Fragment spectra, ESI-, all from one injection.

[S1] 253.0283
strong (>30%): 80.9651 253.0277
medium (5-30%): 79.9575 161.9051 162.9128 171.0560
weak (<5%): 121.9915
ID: Ion C10H9N2O4S-, likely [M-H]- of C10H10N2O4S; structure open. Estimated probability 0.99. Retention time: 1.8 min. Collision energy 30.
Peak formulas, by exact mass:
  m/z 80.9651 HO3S-
  m/z 121.9915 C2H4NO3S-
  m/z 171.0560 C10H7N2O- (H2O3S lost)
  m/z 253.0277 C10H9N2O4S- precursor

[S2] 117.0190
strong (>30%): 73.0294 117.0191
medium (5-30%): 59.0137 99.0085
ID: Ion formula C4H5O4-; adduct and structure open. Estimated probability 1.00. Retention time: 1.9 min. Collision energy 30.
Peak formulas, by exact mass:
  m/z 59.0137 C2H3O2- (C2H2O2 lost)
  m/z 73.0294 C3H5O2- (CO2 lost)
  m/z 99.0085 C4H3O3- (H2O lost)
  m/z 117.0191 C4H5O4- precursor

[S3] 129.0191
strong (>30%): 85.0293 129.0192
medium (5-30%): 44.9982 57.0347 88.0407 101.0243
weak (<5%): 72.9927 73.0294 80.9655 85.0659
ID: Ion C5H5O4-, likely [M-H]- of C5H6O4; structure open. Estimated probability 0.97. Retention time: 1.8 min. Collision energy 30.
Candidates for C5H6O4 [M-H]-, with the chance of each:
  0.17 Citraconic acid, CC(=CC(=O)O)C(=O)O
  0.07 2-methyl-3,4-dioxobutanoic acid, CC(C(=O)O)C(=O)C=O
  0.04 O=C1CCC(C(=O)O)O1
  0.04 2,5-dioxopentanoic acid, O=CCCC(=O)C(=O)O
  0.68 not listed
Peak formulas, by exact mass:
  m/z 44.9982 CHO2- (C4H4O2 lost)
  m/z 57.0347 C3H5O- (C2O3 lost)
  m/z 73.0294 C3H5O2- (C2O2 lost)
  m/z 85.0293 C4H5O2- (CO2 lost)
  m/z 101.0243 C4H5O3- (CO lost)
  m/z 129.0192 C5H5O4- precursor

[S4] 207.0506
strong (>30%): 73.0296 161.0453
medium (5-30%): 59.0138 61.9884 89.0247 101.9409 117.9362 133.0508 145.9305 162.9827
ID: Ion formula C7H11O7-; adduct and structure open. Estimated probability 1.00. Retention time: 1.8 min. Collision energy 30.
Peak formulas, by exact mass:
  m/z 59.0138 C2H3O2-
  m/z 73.0296 C3H5O2-
  m/z 89.0247 C3H5O3-
  m/z 133.0508 C5H9O4- (C2H2O3 lost)
  m/z 161.0453 C6H9O5- (CH2O2 lost)

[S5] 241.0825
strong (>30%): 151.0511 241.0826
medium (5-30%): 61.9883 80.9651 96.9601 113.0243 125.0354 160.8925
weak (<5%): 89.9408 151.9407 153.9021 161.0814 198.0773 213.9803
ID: Ion formula C10H13N2O5-; adduct and structure open. Likely class: Pyrimidine nucleosides. Estimated probability 1.00. Retention time: 1.9 min. Collision energy 30.
Peak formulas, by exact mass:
  m/z 113.0243 C5H5O3-
  m/z 125.0354 C5H5N2O2-
  m/z 151.0511 C7H7N2O2- (C3H6O3 lost)
  m/z 198.0773 C9H12NO4- (HNCO lost)
  m/z 241.0826 C10H13N2O5- precursor

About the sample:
Species: Mus musculus
Instrument: Thermo Orbitrap Exploris 120
Material: ileal contents
Treatment: saline control (gavage)
Extract: 80% methanol-water
Dose: 0 mg/kg
Time: 8 weeks
Strain: C57BL/6J
Dataset: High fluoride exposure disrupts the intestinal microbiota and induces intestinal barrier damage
